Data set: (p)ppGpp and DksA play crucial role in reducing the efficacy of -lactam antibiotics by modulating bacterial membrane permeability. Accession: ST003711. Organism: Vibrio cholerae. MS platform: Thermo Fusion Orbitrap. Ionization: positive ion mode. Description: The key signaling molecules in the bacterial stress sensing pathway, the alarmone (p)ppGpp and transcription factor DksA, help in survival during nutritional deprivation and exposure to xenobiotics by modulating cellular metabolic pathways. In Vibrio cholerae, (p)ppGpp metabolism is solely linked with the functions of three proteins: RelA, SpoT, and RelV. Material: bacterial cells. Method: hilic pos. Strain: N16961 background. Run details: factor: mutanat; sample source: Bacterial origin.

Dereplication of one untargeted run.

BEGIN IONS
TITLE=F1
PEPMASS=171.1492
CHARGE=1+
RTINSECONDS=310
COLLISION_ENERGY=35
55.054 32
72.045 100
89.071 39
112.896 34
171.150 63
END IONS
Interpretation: Ion C9H19N2O+, likely [M+H]+ of C9H18N2O; structure open.
Annotated peaks: 55.054 C4H7+; 72.045 C3H6NO+ (C6H13N lost); 89.071 C3H9N2O+ (C6H10 lost); 171.150 C9H19N2O+ (precursor)
Possible structures for C9H18N2O [M+H]+ (probability): 0.20 3-Cyclohexyl-1,1-dimethylurea, CN(C)C(=O)NC1CCCCC1; 0.80 none of these

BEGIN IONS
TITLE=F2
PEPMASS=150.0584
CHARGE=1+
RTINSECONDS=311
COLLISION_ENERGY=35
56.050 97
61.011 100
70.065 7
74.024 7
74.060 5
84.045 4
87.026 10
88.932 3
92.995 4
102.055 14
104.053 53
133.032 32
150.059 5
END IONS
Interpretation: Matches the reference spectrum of Methionine. Formula C5H11NO2S, ion [M+H]+, structure CSCCC(N)C(=O)O. Stereochemistry is not determined.
Annotated peaks: 56.050 C3H6N+ (C2H6O2S lost); 61.011 C2H5S+ (C3H7NO2 lost); 74.024 C2H4NO2+ (C3H8S lost); 74.060 C3H8NO+ (C2H4OS lost); 84.045 C4H6NO+ (CH6OS lost); 87.026 C4H7S+ (CH5NO2 lost); 102.055 C4H8NO2+ (CH4S lost); 104.053 C4H10NS+ (CH2O2 lost); 133.032 C5H9O2S+ (NH3 lost); 150.059 C5H12NO2S+ (precursor)

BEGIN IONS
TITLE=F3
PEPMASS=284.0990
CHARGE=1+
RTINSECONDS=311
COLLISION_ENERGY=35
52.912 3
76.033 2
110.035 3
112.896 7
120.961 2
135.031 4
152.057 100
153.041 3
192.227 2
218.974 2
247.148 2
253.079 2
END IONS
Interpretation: Ion C10H14N5O5+, likely [M+H]+ of C10H13N5O5; structure open. Class: Purine nucleosides.
Annotated peaks: 152.057 C5H6N5O+
Possible structures for C10H13N5O5 [M+H]+ (probability): 0.42 Guanosine, Nc1nc2c(ncn2C2OC(CO)C(O)C2O)c(=O)[nH]1; 0.58 none of these

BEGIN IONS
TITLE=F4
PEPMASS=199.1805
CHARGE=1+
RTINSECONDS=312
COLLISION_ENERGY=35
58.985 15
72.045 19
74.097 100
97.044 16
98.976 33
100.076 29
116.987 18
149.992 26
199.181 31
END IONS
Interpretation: Ion C11H23N2O+, likely [M+H]+ of C11H22N2O; structure open.
Annotated peaks: 72.045 C3H6NO+; 74.097 C4H12N+; 100.076 C5H10NO+ (C6H13N lost); 199.181 C11H23N2O+ (precursor)
Possible structures for C11H22N2O [M+H]+ (probability): 0.13 3-cyclohexyl-1,1-diethylurea, CCN(CC)C(=O)NC1CCCCC1; 0.87 none of these

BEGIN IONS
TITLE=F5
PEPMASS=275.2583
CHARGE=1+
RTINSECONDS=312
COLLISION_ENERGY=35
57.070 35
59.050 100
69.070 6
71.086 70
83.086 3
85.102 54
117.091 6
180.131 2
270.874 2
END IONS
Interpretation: Ion C16H35O3+, likely [M+H]+ of C16H34O3; structure open.
Annotated peaks: 57.070 C4H9+; 59.050 C3H7O+; 69.070 C5H9+; 71.086 C5H11+; 85.102 C6H13+; 117.091 C6H13O2+
Possible structures for C16H34O3 [M+H]+ (probability): 0.11 1-(1-decoxypropan-2-yloxy)propan-2-ol, CCCCCCCCCCOCC(C)OCC(C)O; 0.08 CC(C)CCCC(C)CCOCC(C)OCC(C)O (in silico); 0.81 none of these

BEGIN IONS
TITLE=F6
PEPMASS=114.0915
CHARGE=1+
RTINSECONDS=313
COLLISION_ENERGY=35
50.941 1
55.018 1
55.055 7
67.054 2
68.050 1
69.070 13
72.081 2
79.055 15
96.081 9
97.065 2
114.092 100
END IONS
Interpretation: The ion is C6H12NO+.
Annotated peaks: 55.018 C3H3O+ (C3H9N lost); 55.055 C4H7+ (C2H5NO lost); 67.054 C5H7+ (CH5NO lost); 68.050 C4H6N+ (C2H6O lost); 69.070 C5H9+ (CH3NO lost); 72.081 C4H10N+ (C2H2O lost); 79.055 C6H7+ (H2O + NH3 lost); 96.081 C6H10N+ (H2O lost); 97.065 C6H9O+ (NH3 lost); 114.092 C6H12NO+ (precursor)

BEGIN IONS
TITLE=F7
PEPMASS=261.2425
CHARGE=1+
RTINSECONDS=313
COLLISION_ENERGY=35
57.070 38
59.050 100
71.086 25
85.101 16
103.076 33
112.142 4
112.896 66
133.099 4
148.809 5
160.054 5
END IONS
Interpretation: Ion C15H33O3+, likely [M+H]+ of C15H32O3; structure open.
Annotated peaks: 57.070 C4H9+; 59.050 C3H7O+; 71.086 C5H11+; 85.101 C6H13+; 103.076 C5H11O2+
Possible structures for C15H32O3 [M+H]+ (probability): 0.45 1-[2-(2-methoxyethoxy)ethoxy]decane, CCCCCCCCCCOCCOCCOC; 0.55 none of these

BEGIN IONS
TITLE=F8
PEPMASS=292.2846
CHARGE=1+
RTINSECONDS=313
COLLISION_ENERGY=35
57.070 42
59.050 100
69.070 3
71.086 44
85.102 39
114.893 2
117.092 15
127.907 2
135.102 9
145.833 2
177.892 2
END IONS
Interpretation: Ion C16H38NO3+, likely [M+NH4]+ of C16H34O3; structure open.
Annotated peaks: 57.070 C4H9+; 59.050 C3H7O+; 71.086 C5H11+; 85.102 C6H13+; 117.092 C6H13O2+; 135.102 C6H15O3+

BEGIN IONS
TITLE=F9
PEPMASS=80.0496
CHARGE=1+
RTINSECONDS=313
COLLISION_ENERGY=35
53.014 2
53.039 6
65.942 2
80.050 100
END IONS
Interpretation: The ion is C5H6N+.
Annotated peaks: 53.039 C4H5+ (HCN lost); 80.050 C5H6N+ (precursor)

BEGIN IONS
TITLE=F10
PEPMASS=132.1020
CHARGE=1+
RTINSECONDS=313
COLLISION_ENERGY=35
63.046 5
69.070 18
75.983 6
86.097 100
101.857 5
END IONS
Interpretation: The ion is C6H14NO2+.
Annotated peaks: 69.070 C5H9+ (CH5NO2 lost); 86.097 C5H12N+ (CH2O2 lost)
Possible structures for C6H13NO2 [M+H]+ (probability): 0.14 Leucine, CC(C)CC(N)C(=O)O; 0.09 Isoleucine, CCC(C)C(N)C(=O)O; 0.04 Norleucine, CCCCC(N)C(=O)O; 0.73 none of these

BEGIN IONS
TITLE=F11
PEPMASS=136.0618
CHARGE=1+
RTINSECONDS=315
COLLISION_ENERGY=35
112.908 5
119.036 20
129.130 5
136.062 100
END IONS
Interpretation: The ion is C5H6N5+.
Annotated peaks: 119.036 C5H3N4+ (NH3 lost); 136.062 C5H6N5+ (precursor)

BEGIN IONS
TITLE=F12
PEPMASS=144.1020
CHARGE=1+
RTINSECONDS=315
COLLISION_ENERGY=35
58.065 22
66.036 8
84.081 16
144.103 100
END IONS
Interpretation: The ion is C7H14NO2+.
Annotated peaks: 58.065 C3H8N+ (C4H6O2 lost); 84.081 C5H10N+ (C2H4O2 lost); 144.103 C7H14NO2+ (precursor)
